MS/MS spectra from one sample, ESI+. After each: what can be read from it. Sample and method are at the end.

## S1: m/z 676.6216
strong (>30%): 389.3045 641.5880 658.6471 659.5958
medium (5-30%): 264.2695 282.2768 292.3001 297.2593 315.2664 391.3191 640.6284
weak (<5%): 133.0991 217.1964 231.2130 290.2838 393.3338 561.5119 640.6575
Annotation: The ion is C43H82NO4+. Likely class: Glycerolipids. Observed at 9.0 min.
Annotated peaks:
  264.2695 C18H34N+
  292.3001 C20H38N+
  297.2593 C22H33+
  315.2664 C22H35O+
  391.3191 C25H43O3+
  393.3338 C25H45O3+
  641.5880 C43H77O3+ (H2O + NH3 lost)
  659.5958 C43H79O4+ (NH3 lost)

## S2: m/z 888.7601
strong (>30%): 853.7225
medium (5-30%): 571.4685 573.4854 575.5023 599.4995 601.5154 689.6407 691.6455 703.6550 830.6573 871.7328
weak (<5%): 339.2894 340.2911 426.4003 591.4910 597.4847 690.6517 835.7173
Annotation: C55H102NO7+; most likely C55H98O7 as [M+NH4]+. No structure assigned. Likely class: Glycerolipids. Observed at 9.0 min.
Annotated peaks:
  571.4685 C37H63O4+
  573.4854 C37H65O4+
  575.5023 C37H67O4+
  599.4995 C39H67O4+
  601.5154 C39H69O4+
  689.6407 C45H85O4+ (C10H17NO3 lost)
  703.6550 C46H87O4+ (C9H15NO3 lost)
  835.7173 C55H95O5+ (2 H2O + NH3 lost)
  853.7225 C55H97O6+ (H2O + NH3 lost)
  871.7328 C55H99O7+ (NH3 lost)

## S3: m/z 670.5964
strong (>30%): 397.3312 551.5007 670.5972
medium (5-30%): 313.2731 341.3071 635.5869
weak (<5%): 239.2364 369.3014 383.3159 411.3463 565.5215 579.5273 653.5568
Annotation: C40H80NO6+; most likely C40H76O6 as [M+NH4]+. No structure assigned. Likely class: Glycerolipids. Observed at 9.1 min.
Annotated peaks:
  313.2731 C19H37O3+
  341.3071 C21H41O3+
  383.3159 C23H43O4+
  397.3312 C24H45O4+
  551.5007 C35H67O4+ (C5H13NO2 lost)
  565.5215 C36H69O4+ (C4H11NO2 lost)
  670.5972 C40H80NO6+ precursor

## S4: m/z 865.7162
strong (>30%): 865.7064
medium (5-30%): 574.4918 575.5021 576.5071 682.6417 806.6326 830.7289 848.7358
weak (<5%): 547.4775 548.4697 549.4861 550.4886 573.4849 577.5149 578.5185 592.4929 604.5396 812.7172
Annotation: Not annotated. Observed at 9.1 min.

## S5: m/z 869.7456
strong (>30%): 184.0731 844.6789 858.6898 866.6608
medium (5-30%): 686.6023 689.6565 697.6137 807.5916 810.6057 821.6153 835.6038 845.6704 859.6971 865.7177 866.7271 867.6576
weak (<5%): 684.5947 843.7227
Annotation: Level 3: SM 46:2;O2 | C51H101N2O6P | [M+H]+. Only the total of carbons and double bonds is known. Observed at 9.1 min.
Annotated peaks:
  184.0731 C5H15NO4P+

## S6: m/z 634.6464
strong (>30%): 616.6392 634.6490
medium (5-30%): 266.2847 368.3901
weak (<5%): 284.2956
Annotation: The ion is C42H84NO2+. Observed at 9.1 min.
Structure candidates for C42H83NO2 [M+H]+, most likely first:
  N-[(E,2S,3R)-3-hydroxyoctadec-4-en-2-yl]tetracosanamide, CCCCCCCCCCCCCC=CC(O)C(C)NC(=O)CCCCCCCCCCCCCCCCCCCCCCC, p=0.30
  something else, p=0.70
Annotated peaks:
  266.2847 C18H36N+
  284.2956 C18H38NO+
  368.3901 C24H50NO+
  616.6392 C42H82NO+ (H2O lost)
  634.6490 C42H84NO2+ precursor

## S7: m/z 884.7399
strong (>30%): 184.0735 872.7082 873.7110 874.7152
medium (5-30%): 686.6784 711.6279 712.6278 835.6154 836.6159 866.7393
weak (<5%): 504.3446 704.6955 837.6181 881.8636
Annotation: Level 3: PC O-44:2 | C52H102NO7P | [M+H]+. Sum composition; the individual chains are not resolved. Observed at 9.1 min.
Annotated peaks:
  184.0735 C5H15NO4P+
  686.6784 C46H88NO2+ (C6H15O5P lost)
  866.7393 C52H101NO6P+ (H2O lost)

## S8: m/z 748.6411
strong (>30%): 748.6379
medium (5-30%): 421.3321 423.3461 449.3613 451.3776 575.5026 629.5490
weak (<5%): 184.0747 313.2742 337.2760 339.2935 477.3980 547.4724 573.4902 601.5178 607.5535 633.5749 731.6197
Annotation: Formula only (level 4): ion C46H86NO6+; adduct uncertain. Observed at 9.2 min.
Annotated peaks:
  184.0747 C12H10NO+
  313.2742 C19H37O3+
  421.3321 C26H45O4+
  423.3461 C26H47O4+
  449.3613 C28H49O4+
  451.3776 C28H51O4+
  547.4724 C35H63O4+
  573.4902 C37H65O4+ (C9H21NO2 lost)
  575.5026 C37H67O4+ (C9H19NO2 lost)
  601.5178 C39H69O4+ (C7H17NO2 lost)
  629.5490 C41H73O4+ (C5H13NO2 lost)
  731.6197 C46H83O6+ (NH3 lost)
  748.6379 C46H86NO6+ precursor

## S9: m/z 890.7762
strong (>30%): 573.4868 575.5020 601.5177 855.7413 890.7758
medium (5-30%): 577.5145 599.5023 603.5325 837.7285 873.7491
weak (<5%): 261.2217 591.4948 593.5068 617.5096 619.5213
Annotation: C55H104NO7+; most likely C55H100O7 as [M+NH4]+. No structure assigned. Likely class: Glycerolipids. Observed at 9.3 min.
Annotated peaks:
  573.4868 C37H65O4+
  575.5020 C37H67O4+
  591.4948 C37H67O5+
  601.5177 C39H69O4+
  603.5325 C39H71O4+
  837.7285 C55H97O5+ (2 H2O + NH3 lost)
  855.7413 C55H99O6+ (H2O + NH3 lost)
  873.7491 C55H101O7+ (NH3 lost)
  890.7758 C55H104NO7+ precursor

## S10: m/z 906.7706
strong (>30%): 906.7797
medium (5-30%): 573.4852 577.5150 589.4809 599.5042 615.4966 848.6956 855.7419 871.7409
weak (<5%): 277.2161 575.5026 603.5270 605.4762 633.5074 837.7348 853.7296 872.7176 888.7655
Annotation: The ion is C55H104NO8+. Likely class: Glycerolipids. Observed at 9.3 min.
Annotated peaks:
  277.2161 C18H29O2+
  573.4852 C37H65O4+
  575.5026 C37H67O4+
  577.5150 C37H69O4+
  589.4809 C37H65O5+
  605.4762 C37H65O6+
  633.5074 C39H69O6+
  848.6956 C51H94NO8+ (C4H10 lost)
  853.7296 C55H97O6+ (2 H2O + NH3 lost)
  871.7409 C55H99O7+ (H2O + NH3 lost)
  888.7655 C55H102NO7+ (H2O lost)
  906.7797 C55H104NO8+ precursor

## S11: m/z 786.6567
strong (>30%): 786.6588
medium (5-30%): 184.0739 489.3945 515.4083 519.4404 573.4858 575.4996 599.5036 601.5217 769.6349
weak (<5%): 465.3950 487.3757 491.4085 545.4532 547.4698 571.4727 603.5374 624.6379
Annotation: triacylglycerol; TG 46:5; C49H84O6; [M+NH4]+. Observed at 9.3 min.
Annotated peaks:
  465.3950 C29H53O4+
  487.3757 C31H51O4+
  489.3945 C31H53O4+
  491.4085 C31H55O4+
  515.4083 C33H55O4+
  519.4404 C33H59O4+
  545.4532 C35H61O4+
  547.4698 C35H63O4+
  571.4727 C37H63O4+
  573.4858 C37H65O4+
  575.4996 C37H67O4+
  599.5036 C39H67O4+ (C10H21NO2 lost)
  601.5217 C39H69O4+ (C10H19NO2 lost)
  603.5374 C39H71O4+ (C10H17NO2 lost)
  769.6349 C49H85O6+ (NH3 lost)
  786.6588 C49H88NO6+ precursor

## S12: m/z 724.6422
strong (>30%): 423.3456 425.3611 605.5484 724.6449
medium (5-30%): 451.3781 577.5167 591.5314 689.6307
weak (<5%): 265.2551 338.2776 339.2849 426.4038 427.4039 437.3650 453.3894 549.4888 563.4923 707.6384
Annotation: The ion is C44H86NO6+. Likely class: Glycerolipids. Observed at 9.4 min.
Annotated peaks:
  423.3456 C26H47O4+
  425.3611 C26H49O4+
  437.3650 C27H49O4+
  451.3781 C28H51O4+
  577.5167 C37H69O4+ (C7H17NO2 lost)
  591.5314 C38H71O4+ (C6H15NO2 lost)
  605.5484 C39H73O4+ (C5H13NO2 lost)
  689.6307 C44H83NO4+•
  724.6449 C44H86NO6+ precursor

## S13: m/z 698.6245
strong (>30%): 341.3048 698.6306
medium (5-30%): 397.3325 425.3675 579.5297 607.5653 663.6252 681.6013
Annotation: The ion is C42H84NO6+. Likely class: Glycerolipids. Observed at 9.5 min.
Annotated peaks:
  341.3048 C21H41O3+
  397.3325 C24H45O4+
  607.5653 C39H75O4+ (C3H9NO2 lost)
  681.6013 C42H81O6+ (NH3 lost)
  698.6306 C42H84NO6+ precursor

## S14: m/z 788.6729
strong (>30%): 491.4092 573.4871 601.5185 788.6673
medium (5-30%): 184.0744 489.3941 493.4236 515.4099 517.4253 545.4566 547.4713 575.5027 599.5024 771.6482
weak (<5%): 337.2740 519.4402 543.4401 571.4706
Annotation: Level 4: C49H90NO6+. Observed at 9.5 min.
Annotated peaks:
  184.0744 C12H10NO+
  337.2740 C21H37O3+
  489.3941 C31H53O4+
  491.4092 C31H55O4+
  493.4236 C31H57O4+
  515.4099 C33H55O4+
  517.4253 C33H57O4+
  519.4402 C33H59O4+
  543.4401 C35H59O4+
  545.4566 C35H61O4+
  547.4713 C35H63O4+
  571.4706 C37H63O4+
  573.4871 C37H65O4+
  575.5027 C37H67O4+
  599.5024 C39H67O4+ (C10H23NO2 lost)
  601.5185 C39H69O4+ (C10H21NO2 lost)
  771.6482 C49H87O6+ (NH3 lost)
  788.6673 C49H90NO6+ precursor

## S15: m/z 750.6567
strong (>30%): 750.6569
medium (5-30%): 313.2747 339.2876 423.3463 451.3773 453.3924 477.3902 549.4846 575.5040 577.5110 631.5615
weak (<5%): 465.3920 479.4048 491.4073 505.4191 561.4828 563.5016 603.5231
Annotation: The ion is C46H88NO6+. Likely class: Glycerolipids. Observed at 9.5 min.
Annotated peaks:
  313.2747 C19H37O3+
  339.2876 C21H39O3+
  423.3463 C26H47O4+
  451.3773 C28H51O4+
  453.3924 C28H53O4+
  465.3920 C29H53O4+
  491.4073 C31H55O4+
  549.4846 C35H65O4+
  563.5016 C36H67O4+ (C10H21NO2 lost)
  575.5040 C37H67O4+ (C9H21NO2 lost)
  577.5110 C36H67NO4+•
  750.6569 C46H88NO6+ precursor

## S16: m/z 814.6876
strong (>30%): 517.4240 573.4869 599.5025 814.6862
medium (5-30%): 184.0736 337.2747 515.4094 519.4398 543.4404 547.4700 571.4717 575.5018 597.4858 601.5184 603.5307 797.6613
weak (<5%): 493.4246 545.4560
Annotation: Lipid: TG 48:5 (C51H88O6, [M+NH4]+). Observed at 9.6 min.
Annotated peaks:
  337.2747 C21H37O3+
  493.4246 C31H57O4+
  515.4094 C33H55O4+
  517.4240 C33H57O4+
  519.4398 C33H59O4+
  543.4404 C35H59O4+
  545.4560 C35H61O4+
  547.4700 C35H63O4+
  571.4717 C37H63O4+
  573.4869 C37H65O4+
  575.5018 C37H67O4+
  597.4858 C39H65O4+
  599.5025 C39H67O4+
  601.5184 C39H69O4+
  603.5307 C39H71O4+
  797.6613 C51H89O6+ (NH3 lost)
  814.6862 C51H92NO6+ precursor

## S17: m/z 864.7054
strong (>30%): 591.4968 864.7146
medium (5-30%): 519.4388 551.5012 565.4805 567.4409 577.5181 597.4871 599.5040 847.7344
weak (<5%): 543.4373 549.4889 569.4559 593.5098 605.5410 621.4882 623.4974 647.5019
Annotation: Best ion formula, uncertain: C55H94NO6+. Observed at 9.6 min.
Annotated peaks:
  519.4388 C33H59O4+
  543.4373 C35H59O4+
  549.4889 C35H65O4+
  551.5012 C35H67O4+
  565.4805 C35H65O5+
  567.4409 C37H59O4+
  569.4559 C37H61O4+
  577.5181 C37H69O4+
  591.4968 C37H67O5+
  597.4871 C39H65O4+
  599.5040 C39H67O4+
  621.4882 C41H65O4+
  647.5019 C43H67O4+
  864.7146 C55H94NO6+ precursor

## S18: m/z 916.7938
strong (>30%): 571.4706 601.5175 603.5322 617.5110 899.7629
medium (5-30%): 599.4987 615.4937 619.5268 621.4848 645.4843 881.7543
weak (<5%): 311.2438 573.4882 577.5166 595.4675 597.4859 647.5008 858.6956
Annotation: The ion is C57H106NO7+. Likely class: Glycerolipids. Observed at 9.7 min.
Annotated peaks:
  571.4706 C37H63O4+
  601.5175 C39H69O4+
  603.5322 C39H71O4+
  617.5110 C39H69O5+
  619.5268 C39H71O5+
  881.7543 C57H101O6+ (H2O + NH3 lost)

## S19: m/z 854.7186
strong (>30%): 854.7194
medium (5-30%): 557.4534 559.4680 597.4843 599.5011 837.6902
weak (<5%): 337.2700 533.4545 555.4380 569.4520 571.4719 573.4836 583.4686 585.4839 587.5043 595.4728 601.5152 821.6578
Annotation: The ion is C54H96NO6+. Likely class: Glycerolipids. Observed at 9.7 min.
Annotated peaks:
  533.4545 C34H61O4+
  555.4380 C36H59O4+
  557.4534 C36H61O4+
  571.4719 C37H63O4+
  583.4686 C38H63O4+
  585.4839 C38H65O4+
  587.5043 C38H67O4+
  595.4728 C39H63O4+
  597.4843 C39H65O4+
  599.5011 C39H67O4+
  601.5152 C39H69O4+
  854.7194 C54H96NO6+ precursor

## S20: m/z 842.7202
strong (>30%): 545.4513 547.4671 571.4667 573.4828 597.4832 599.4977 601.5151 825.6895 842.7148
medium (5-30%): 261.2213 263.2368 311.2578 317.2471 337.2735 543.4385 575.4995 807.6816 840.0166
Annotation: Level 4: C53H96NO6+. Observed at 9.8 min.
Annotated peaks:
  261.2213 C18H29O+
  263.2368 C18H31O+
  311.2578 C19H35O3+
  317.2471 C21H33O2+
  337.2735 C21H37O3+
  543.4385 C35H59O4+
  575.4995 C37H67O4+
  601.5151 C39H69O4+
  807.6816 C53H91O5+ (H2O + NH3 lost)
  842.7148 C53H96NO6+ precursor

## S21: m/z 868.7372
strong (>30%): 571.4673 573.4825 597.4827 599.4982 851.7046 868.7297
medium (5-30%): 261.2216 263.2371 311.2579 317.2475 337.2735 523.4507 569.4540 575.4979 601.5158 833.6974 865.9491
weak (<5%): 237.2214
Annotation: The ion is best explained as C55H98NO6+. Observed at 9.8 min.
Annotated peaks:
  237.2214 C16H29O+
  261.2216 C18H29O+
  263.2371 C18H31O+
  311.2579 C19H35O3+
  317.2475 C21H33O2+
  337.2735 C21H37O3+
  523.4507 C36H59O2+
  569.4540 C37H61O4+
  601.5158 C39H69O4+
  833.6974 C55H93O5+ (H2O + NH3 lost)
  868.7297 C55H98NO6+ precursor

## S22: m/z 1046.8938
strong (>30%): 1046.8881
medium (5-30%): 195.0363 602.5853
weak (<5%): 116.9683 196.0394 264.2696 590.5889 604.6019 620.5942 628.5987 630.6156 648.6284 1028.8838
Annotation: The ion is C64H120NO9+. This ion alone may not settle the call. Observed at 9.9 min.
Annotated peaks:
  264.2696 C18H34N+
  602.5853 C40H76NO2+
  604.6019 C40H78NO2+
  620.5942 C40H78NO3+
  630.6156 C42H80NO2+
  1028.8838 C64H118NO8+ (H2O lost)
  1046.8881 C64H120NO9+ precursor

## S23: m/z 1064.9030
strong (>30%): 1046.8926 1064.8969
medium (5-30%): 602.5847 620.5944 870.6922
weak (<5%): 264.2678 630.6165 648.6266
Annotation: C64H122NO10+; most likely C64H121NO10 as [M+H]+. No structure assigned. Likely class: Sphingolipids. Observed at 9.9 min.
Structure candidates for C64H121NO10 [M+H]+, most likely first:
  CCCCCCC=CCCCCCCCCCC(=O)OC1C(OCC(NC(=O)C(O)CCCCCCCCCCCCCCCCCCCC)C(O)C=CCCCCCCCCCCCCC)OC(CO)C(O)C1O, p=0.29
  something else, p=0.71
Annotated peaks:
  264.2678 C18H34N+
  602.5847 C40H76NO2+
  620.5944 C40H78NO3+
  1046.8926 C64H120NO9+ (H2O lost)
  1064.8969 C64H122NO10+ precursor

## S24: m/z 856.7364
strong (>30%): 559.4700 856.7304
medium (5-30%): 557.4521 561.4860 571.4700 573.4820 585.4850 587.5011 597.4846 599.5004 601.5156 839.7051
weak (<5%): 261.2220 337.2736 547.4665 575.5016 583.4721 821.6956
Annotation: The ion is best explained as C54H98NO6+. Observed at 9.9 min.
Annotated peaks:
  261.2220 C18H29O+
  337.2736 C21H37O3+
  559.4700 C36H63O4+
  561.4860 C36H65O4+
  571.4700 C37H63O4+
  575.5016 C37H67O4+
  583.4721 C38H63O4+
  585.4850 C38H65O4+
  587.5011 C38H67O4+
  597.4846 C39H65O4+
  599.5004 C39H67O4+
  601.5156 C39H69O4+
  856.7304 C54H98NO6+ precursor

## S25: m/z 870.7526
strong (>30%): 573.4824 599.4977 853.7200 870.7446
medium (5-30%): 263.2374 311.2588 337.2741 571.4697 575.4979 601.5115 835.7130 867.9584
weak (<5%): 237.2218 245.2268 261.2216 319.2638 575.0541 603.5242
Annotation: The ion is best explained as C55H100NO6+. Observed at 10.0 min.
Annotated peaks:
  237.2218 C16H29O+
  245.2268 C18H29+
  263.2374 C18H31O+
  311.2588 C19H35O3+
  337.2741 C21H37O3+
  571.4697 C37H63O4+
  835.7130 C55H95O5+ (H2O + NH3 lost)
  870.7446 C55H100NO6+ precursor

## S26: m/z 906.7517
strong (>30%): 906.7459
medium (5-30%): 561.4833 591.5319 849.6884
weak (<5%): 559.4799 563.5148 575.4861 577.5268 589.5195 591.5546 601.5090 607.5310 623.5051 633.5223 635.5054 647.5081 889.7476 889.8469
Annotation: No confident match or formula. Observed at 10.0 min.

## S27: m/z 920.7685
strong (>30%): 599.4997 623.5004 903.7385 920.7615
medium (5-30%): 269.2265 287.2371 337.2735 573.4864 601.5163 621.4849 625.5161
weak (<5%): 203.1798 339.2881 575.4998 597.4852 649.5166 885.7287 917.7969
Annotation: triacylglycerol; TG 56:8; C59H98O6; [M+NH4]+. Observed at 10.0 min.
Annotated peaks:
  203.1798 C15H23+
  269.2265 C20H29+
  287.2371 C20H31O+
  337.2735 C21H37O3+
  573.4864 C37H65O4+
  575.4998 C37H67O4+
  599.4997 C39H67O4+
  601.5163 C39H69O4+
  621.4849 C41H65O4+
  623.5004 C41H67O4+
  625.5161 C41H69O4+
  649.5166 C43H69O4+
  885.7287 C59H97O5+ (H2O + NH3 lost)
  903.7385 C59H99O6+ (NH3 lost)
  920.7615 C59H102NO6+ precursor

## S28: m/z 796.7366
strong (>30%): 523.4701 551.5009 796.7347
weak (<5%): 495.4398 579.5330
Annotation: C49H98NO6+; most likely C49H94O6 as [M+NH4]+. No structure assigned. Likely class: Glycerolipids. Observed at 10.4 min.
Annotated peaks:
  523.4701 C33H63O4+
  551.5009 C35H67O4+
  796.7347 C49H98NO6+ precursor

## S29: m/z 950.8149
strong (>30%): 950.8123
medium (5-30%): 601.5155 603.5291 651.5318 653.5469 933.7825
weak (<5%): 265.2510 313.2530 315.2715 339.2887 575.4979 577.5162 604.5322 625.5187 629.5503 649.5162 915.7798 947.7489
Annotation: The ion is C61H108NO6+. Likely class: Glycerolipids. Observed at 10.4 min.
Annotated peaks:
  313.2530 C22H33O+
  339.2887 C21H39O3+
  577.5162 C37H69O4+
  601.5155 C39H69O4+
  625.5187 C41H69O4+
  629.5503 C41H73O4+
  649.5162 C43H69O4+
  651.5318 C43H71O4+
  653.5469 C43H73O4+
  915.7798 C61H103O5+ (H2O + NH3 lost)
  950.8123 C61H108NO6+ precursor

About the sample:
Organism: Mus musculus
Study design: Male mice of three strains (BKS, BL6, BTBR) with wild-type or db/+ or ob/+ genotypes were fed a control diet or a 54% lard high-fat diet for about 32 weeks. Lipidomics of sciatic nerve was used to find lipid changes linked to diet-induced peripheral neuropathy.
This injection: treatment: high-fat diet (54% kcal lard); time: 36 weeks of age; method: QTOF positive mode; strain: BL6 (C57BL/6J); material: sciatic nerve; genotype: wild type
Dataset: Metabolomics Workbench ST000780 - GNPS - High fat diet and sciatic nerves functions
Tags: Metabolomics Workbench, ST000780, MS analysis
Accession: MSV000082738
